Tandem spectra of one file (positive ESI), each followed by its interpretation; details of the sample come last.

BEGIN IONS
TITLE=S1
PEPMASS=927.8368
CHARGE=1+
927.8389 100 C58H112NaO6+ precursor
95.0864 7 C7H11+
71.0863 7 C5H11+
587.4990 6
109.1015 6 C8H13+
81.0706 6 C6H9+
671.5939 6
85.1020 5 C6H13+
83.0863 5 C6H11+
649.6165 5 C42H81O4+
657.5824 4 C41H78NaO4+
333.2815 4
635.6024 4
69.0708 4 C5H9+
97.1019 4 C7H13+
565.5242 3
123.1175 3 C9H15+
643.5630 3
111.1174 3 C8H15+
67.0549 2 C5H7+
621.5881 2
121.1020 2 C9H13+
601.5178 2 C37H70NaO4+
381.3878 2
593.8373 2
701.8458 1
685.6190 1
74.0612 1
125.1331 1 C9H17+
68.8863 1
128.8935 1
END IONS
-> Best ion formula, uncertain: C58H112NaO6+. RT = 1002 s

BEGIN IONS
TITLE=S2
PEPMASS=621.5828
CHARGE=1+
621.5829 100 C40H77O4+ precursor
57.0707 99 C4H9+
71.0862 88 C5H11+
95.0861 66 C7H11+
85.1018 54 C6H13+
81.0706 40 C6H9+
109.1017 37 C8H13+
83.0862 33 C6H11+
97.1017 30 C7H13+
67.0550 22 C5H7+
123.1173 22 C9H15+
69.0705 21 C5H9+
111.1173 13 C8H15+
239.2374 11 C16H31O+
55.0550 9 C4H7+
137.1328 8 C10H17+
69.0631 5
125.1328 5 C9H17+
99.1172 5 C7H15+
151.1487 4 C11H19+
309.3159 3
165.1645 3
END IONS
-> Best ion formula, uncertain: C40H77O4+. RT = 1007 s

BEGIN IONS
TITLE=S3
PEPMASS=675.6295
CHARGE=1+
675.6299 100 C44H83O4+ precursor
95.0861 62 C7H11+
57.0707 54 C4H9+
81.0705 48 C6H9+
71.0862 47 C5H11+
83.0862 47 C6H11+
97.1017 41 C7H13+
69.0706 40 C5H9+
109.1017 36 C8H13+
85.1018 32 C6H13+
67.0549 30 C5H7+
215.1990 21
123.1173 18 C9H15+
121.1014 17 C9H13+
111.1175 17 C8H15+
55.0550 15 C4H7+
135.1170 14 C10H15+
215.2252 10
265.2538 9 C18H33O+
107.0858 7 C8H11+
137.1332 6 C10H17+
149.1326 6 C11H17+
93.0705 5 C7H9+
151.1479 5 C11H19+
125.1330 5 C9H17+
79.0551 5 C6H7+
247.2424 4 C18H31+
99.1168 4 C7H15+
165.1639 3 C12H21+
293.2822 3
99.0811 3 C6H11O+
85.0653 3 C5H9O+
370.1293 2
279.2674 2
459.3349 2
139.1130 2
END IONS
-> The ion is C44H83O4+. Likely class: Glycerolipids. RT = 1009 s

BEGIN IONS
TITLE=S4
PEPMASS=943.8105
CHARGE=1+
95.0861 100 C7H11+
109.1017 90 C8H13+
81.0705 77 C6H9+
67.0550 72 C5H7+
83.0862 72 C6H11+
71.0863 70 C5H11+
703.9686 66
69.0705 66 C5H9+
333.2807 66 C22H37O2+
121.1017 58 C9H13+
93.0706 48 C7H9+
107.0863 46 C8H11+
487.9677 43
74.0606 41
119.0864 40 C9H11+
356.8949 39
END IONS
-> Best ion formula, uncertain: C58H112KO6+. RT = 1010 s

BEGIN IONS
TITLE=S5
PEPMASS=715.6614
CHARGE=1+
715.6613 100 C47H87O4+ precursor
83.0862 74 C6H11+
69.0706 71 C5H9+
95.0861 70 C7H11+
81.0706 68 C6H9+
97.1018 57 C7H13+
109.1016 49 C8H13+
67.0550 40 C5H7+
57.0706 36 C4H9+
55.0550 33 C4H7+
215.1004 30
111.1173 26 C8H15+
121.1016 24 C9H13+
71.0863 23 C5H11+
135.1172 22 C10H15+
123.1172 20 C9H15+
377.3783 20 C26H49O+
85.1018 16 C6H13+
265.2524 14
93.0705 13 C7H9+
137.1326 11 C10H17+
149.1328 11 C11H17+
107.0861 8 C8H11+
247.2421 8
151.1487 8 C11H19+
79.0549 7 C6H7+
359.3685 7 C26H47+
125.1330 6 C9H17+
85.0656 5 C5H9O+
163.1486 4 C12H19+
141.1276 4 C9H17O+
293.2847 4 C20H37O+
99.0810 4 C6H11O+
301.6857 3
349.3471 3 C24H45O+
60.9086 3
END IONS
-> C47H87O4+; most likely C47H88O5 as [M+H-H2O]+. No structure assigned. Likely class: Glycerolipids. RT = 1014 s

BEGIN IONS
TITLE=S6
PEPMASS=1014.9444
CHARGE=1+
717.6773 100 C47H89O4+
715.6619 91 C47H87O4+
95.0861 84 C7H11+
81.0705 66 C6H9+
83.0863 49 C6H11+
109.1018 48 C8H13+
215.2734 44
603.5328 40
97.1019 32 C7H13+
215.2467 29
601.5198 29 C39H69O4+
71.0862 28 C5H11+
123.1173 27 C9H15+
657.5759 24
659.5947 22
121.1015 22 C9H13+
85.1019 22 C6H13+
135.1171 22 C10H15+
713.6434 21
687.6264 17
107.0858 17 C8H11+
111.1175 16 C8H15+
575.5057 16 C37H67O4+
93.0703 14 C7H9+
137.1329 12 C10H17+
265.2523 12
631.5657 12
263.2371 11 C18H31O+
79.0550 11 C6H7+
741.6743 11
629.5473 9
743.6915 9
149.1334 9 C11H17+
339.2890 7
125.1333 7 C9H17+
549.8729 6
END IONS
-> Lipid: TG 62:3 (C65H120O6, [M+NH4]+). RT = 1024 s

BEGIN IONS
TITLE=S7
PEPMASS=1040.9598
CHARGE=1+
745.7081 100 C49H93O4+
95.0862 81 C7H11+
81.0705 78 C6H9+
741.6761 74 C49H89O4+
599.5029 66
109.1018 48 C8H13+
121.1015 43 C9H13+
97.1017 41 C7H13+
743.6939 40 C49H91O4+
83.0861 39 C6H11+
93.0705 39 C7H9+
135.1173 33 C10H15+
261.2208 31
85.1017 28 C6H13+
107.0861 25 C8H11+
123.1173 25 C9H15+
573.4890 23 C37H65O4+
79.0550 23 C6H7+
111.1172 21 C8H15+
601.5156 20
149.1326 18 C11H17+
133.1010 16 C10H13+
703.5865 15
299.0606 14
317.2468 14
683.5957 13
147.1170 12 C11H15+
767.6830 12 C50H89NO4+•
131.0859 11 C10H11+
657.5822 11 C43H77O4+
137.1327 9 C10H17+
145.1015 9 C11H13+
119.0859 9 C9H11+
161.1322 8 C12H17+
717.6685 8
163.1476 8
END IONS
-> C67H126NO6+; most likely C67H122O6 as [M+NH4]+. No structure assigned. Likely class: Glycerolipids. RT = 1028 s

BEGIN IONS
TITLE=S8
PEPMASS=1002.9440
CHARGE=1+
703.6612 100 C46H87O4+
95.0861 98 C7H11+
81.0704 68 C6H9+
83.0862 62 C6H11+
109.1017 57 C8H13+
591.5370 52 C38H71O4+
97.1017 50 C7H13+
715.6622 48 C47H87O4+
71.0863 42 C5H11+
85.1016 30 C6H13+
619.5644 28
675.6303 26 C44H83O4+
729.6713 24
123.1175 23 C9H15+
647.5956 22
701.6456 22 C46H85O4+
111.1175 20 C8H15+
605.5479 20
659.5966 18
137.1325 18 C10H17+
121.1019 17 C9H13+
135.1174 17 C10H15+
743.6863 15
702.8845 12
563.5054 11 C36H67O4+
731.6844 11
265.2526 11
689.6505 10
633.5823 10 C41H77O4+
107.0864 9 C8H11+
687.6290 9
149.1328 8 C11H17+
717.6773 8 C47H89O4+
74.0608 8 C3H8NO+
93.0708 8 C7H9+
247.2418 7
END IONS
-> [M+NH4]+ of TG 61:2, C64H120O6 (rule-based lipid annotation). Only the total of carbons and double bonds is known. RT = 1029 s

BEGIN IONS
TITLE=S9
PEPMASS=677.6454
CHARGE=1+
677.6453 100 C44H85O4+ precursor
57.0707 76 C4H9+
71.0863 65 C5H11+
95.0861 59 C7H11+
81.0706 43 C6H9+
85.1018 41 C6H13+
83.0862 37 C6H11+
109.1017 37 C8H13+
97.1018 32 C7H13+
123.1172 22 C9H15+
69.0706 22 C5H9+
67.0550 19 C5H7+
111.1173 17 C8H15+
55.0550 10 C4H7+
137.1327 9 C10H17+
125.1329 7 C9H17+
151.1487 4 C11H19+
60.9395 4
99.1175 4 C7H15+
165.1642 3
537.3153 3
239.2369 3
END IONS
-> The ion is C44H85O4+. Likely class: Glycerolipids. RT = 1032 s

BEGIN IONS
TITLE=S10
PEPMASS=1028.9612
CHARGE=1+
95.0862 100 C7H11+
731.6923 94 C48H91O4+
81.0705 73 C6H9+
645.5823 66 C42H77O4+
685.6147 60 C45H81O4+
83.0862 58 C6H11+
109.1017 53 C8H13+
97.1017 45 C7H13+
729.6776 44 C48H89O4+
123.1172 37 C9H15+
121.1015 24 C9H13+
111.1173 24 C8H15+
85.1020 24 C6H13+
135.1174 22 C10H15+
673.6104 16
107.0860 15 C8H11+
93.0703 15 C7H9+
617.5516 14 C40H73O4+
79.0548 14 C6H7+
657.5784 13
703.6601 13
589.5159 12
701.6421 11
149.1327 11 C11H17+
137.1328 10 C10H17+
708.8976 10
741.6711 9
263.2364 8
151.1481 8 C11H19+
575.5081 8
74.0609 8
743.6911 8
237.0787 7
577.5151 7
161.1327 7 C12H17+
659.5963 7
END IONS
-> The ion is C66H126NO6+. Likely class: Glycerolipids. RT = 1035 s

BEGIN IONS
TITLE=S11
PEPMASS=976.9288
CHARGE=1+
95.0861 100 C7H11+
215.1681 92 C15H21N+•
677.6444 77
703.6616 69 C46H87O4+
71.0863 68 C5H11+
81.0706 63 C6H9+
633.5821 63 C41H77O4+
97.1017 62 C7H13+
109.1016 60 C8H13+
85.1019 58 C6H13+
675.6312 58 C44H83O4+
83.0862 58 C6H11+
605.5516 51 C39H73O4+
69.0706 50 C5H9+
123.1170 35 C9H15+
621.5826 29 C40H77O4+
649.6161 29 C42H81O4+
111.1173 28 C8H15+
689.6493 28 C45H85O4+
577.5184 26
591.5318 22
619.5646 21
239.2386 17 C16H31O+
565.5162 17
135.1166 16 C10H15+
647.5952 15
121.1015 14 C9H13+
717.6830 11
265.2534 11 C18H33O+
79.0544 10 C6H7+
125.1331 10 C9H17+
137.1331 9 C10H17+
593.5524 9 C38H73O4+
93.0703 8 C7H9+
165.1634 6
END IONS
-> The ion is C62H122NO6+. Likely class: Glycerolipids. RT = 1037 s

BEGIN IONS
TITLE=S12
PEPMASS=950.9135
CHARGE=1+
649.6139 100 C42H81O4+
677.6451 91 C44H85O4+
71.0863 64 C5H11+
95.0861 60 C7H11+
85.1018 50 C6H13+
607.5675 48 C39H75O4+
109.1017 40 C8H13+
579.5362 39 C37H71O4+
81.0705 34 C6H9+
97.1018 33 C7H13+
83.0863 31 C6H11+
663.6266 29
593.5491 24
621.5804 22
67.0551 21 C5H7+
565.5199 20 C36H69O4+
123.1172 19 C9H15+
111.1174 18 C8H15+
551.5029 18
69.0706 15 C5H9+
691.6609 14 C45H87O4+
239.2372 12 C16H31O+
137.1327 10 C10H17+
705.6716 9
267.2702 9 C18H35O+
74.0608 7 C3H8NO+
99.1176 6 C7H15+
537.4851 6
635.5923 5
125.1322 5 C9H17+
302.1551 4
466.1337 4
78.0178 4
487.9526 4
END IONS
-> triacylglycerol; TG 57:0; C60H116O6; [M+NH4]+. RT = 1042 s

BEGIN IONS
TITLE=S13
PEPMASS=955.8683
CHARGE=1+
955.8691 100 C60H116NaO6+ precursor
71.0863 8 C5H11+
95.0862 6 C7H11+
699.6312 5 C44H84NaO4+
671.5980 5 C42H80NaO4+
81.0706 5 C6H9+
85.1017 5 C6H13+
74.0607 5
109.1016 5 C8H13+
649.6153 4
83.0864 4 C6H11+
97.1021 3 C7H13+
123.1177 3 C9H15+
333.2802 3 C22H37O2+
677.6473 3 C44H85O4+
69.0707 3 C5H9+
709.8405 3
629.5506 3 C39H74NaO4+
601.5193 2 C37H70NaO4+
579.5380 2 C37H71O4+
67.0550 2 C5H7+
607.5675 2
685.6079 2
615.5338 2 C38H72NaO4+
663.6309 2
573.4873 1 C35H66NaO4+
111.1177 1 C8H15+
551.5035 1 C33H68NaO4+
237.0802 1
621.5858 1 C40H77O4+
137.1333 1 C10H17+
430.2576 1
267.2699 1 C18H35O+
348.6568 1
159.1939 1
528.7775 1
END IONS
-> Best ion formula, uncertain: C60H116NaO6+. RT = 1042 s

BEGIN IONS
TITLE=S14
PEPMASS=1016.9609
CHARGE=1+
717.6773 100 C47H89O4+
95.0861 76 C7H11+
605.5517 74 C39H73O4+
743.6926 65 C49H91O4+
715.6612 58 C47H87O4+
83.0862 54 C6H11+
81.0706 54 C6H9+
633.5806 52
97.1019 46 C7H13+
109.1017 45 C8H13+
661.6144 42 C43H81O4+
71.0863 39 C5H11+
689.6465 35 C45H85O4+
577.5174 29
123.1170 28 C9H15+
85.1018 26 C6H13+
111.1175 24 C8H15+
135.1170 16 C10H15+
121.1011 15 C9H13+
377.3766 14
659.5941 10
265.2518 10
107.0858 9 C8H11+
701.6601 8
149.1324 8 C11H17+
93.0703 8 C7H9+
687.6288 8
137.1325 7 C10H17+
239.2361 7
79.0550 7 C6H7+
717.5397 6
745.7027 6
163.1482 6 C12H19+
247.2413 6
293.2844 5 C20H37O+
125.1330 5 C9H17+
END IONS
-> triacylglycerol; TG 62:2; C65H122O6; [M+NH4]+. Sum composition; the individual chains are not resolved. RT = 1047 s

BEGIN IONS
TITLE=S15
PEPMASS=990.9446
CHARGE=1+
717.6768 100 C47H89O4+
689.6454 99 C45H85O4+
95.0860 74 C7H11+
579.5361 70 C37H71O4+
71.0862 52 C5H11+
97.1018 48 C7H13+
81.0705 46 C6H9+
83.0862 46 C6H11+
109.1017 41 C8H13+
85.1019 38 C6H13+
69.0705 32 C5H9+
607.5667 27 C39H75O4+
691.6578 26
123.1172 25 C9H15+
111.1171 22 C8H15+
605.5483 18
633.5803 18
690.6132 18
661.6068 17
647.5967 16
301.6837 16
551.5052 15 C35H67O4+
74.0608 13
705.3348 12
377.3807 12
137.1325 9 C10H17+
121.1015 9 C9H13+
239.2374 8 C16H31O+
635.5907 8
125.1332 7 C9H17+
577.5181 7
731.6813 7
703.6589 7
717.5399 6
745.7022 6
663.6286 6
END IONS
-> The ion is C63H124NO6+. Likely class: Glycerolipids. RT = 1053 s

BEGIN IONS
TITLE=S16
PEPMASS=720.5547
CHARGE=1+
184.0737 100 C5H15NO4P+
86.0970 5 C5H12N+
END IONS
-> The ion is C39H79NO8P+. Likely class: Glycerophospholipids. RT = 1093 s

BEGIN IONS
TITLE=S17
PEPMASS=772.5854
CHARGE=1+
184.0736 100 C5H15NO4P+
86.0970 6 C5H12N+
END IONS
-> C43H83NO8P+; most likely C43H82NO8P as [M+H]+. No structure assigned. Likely class: Glycerophospholipids. RT = 1096 s

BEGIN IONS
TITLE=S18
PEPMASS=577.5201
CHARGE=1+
577.5198 100 C37H69O4+ precursor
95.0861 69 C7H11+
57.0706 61 C4H9+
83.0862 50 C6H11+
81.0705 50 C6H9+
71.0863 46 C5H11+
215.1556 45
69.0706 44 C5H9+
109.1016 41 C8H13+
97.1018 39 C7H13+
67.0550 31 C5H7+
85.1017 30 C6H13+
121.1016 22 C9H13+
135.1174 19 C10H15+
55.0551 18 C4H7+
123.1173 18 C9H15+
91.0579 17
239.0939 15
111.1174 15 C8H15+
299.0615 14
355.0688 14
239.2357 14
285.0100 13
265.2527 12
73.0474 12
167.0555 11
149.1330 9 C11H17+
93.0702 9 C7H9+
107.0860 8 C8H11+
137.1332 8 C10H17+
79.0548 6 C6H7+
151.1485 6 C11H19+
165.1634 6
163.1489 5 C12H19+
221.0839 5
149.0449 5
END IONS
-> Best ion formula, uncertain: C37H69O4+. RT = 1098 s

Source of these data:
Sample origin: Danio rerio
Mass spectrometer: Thermo Q Exactive HF-X Orbitrap
Material: muscle
Time: 4 weeks
Method: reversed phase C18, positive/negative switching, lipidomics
Genotype: tango2 mutant
Run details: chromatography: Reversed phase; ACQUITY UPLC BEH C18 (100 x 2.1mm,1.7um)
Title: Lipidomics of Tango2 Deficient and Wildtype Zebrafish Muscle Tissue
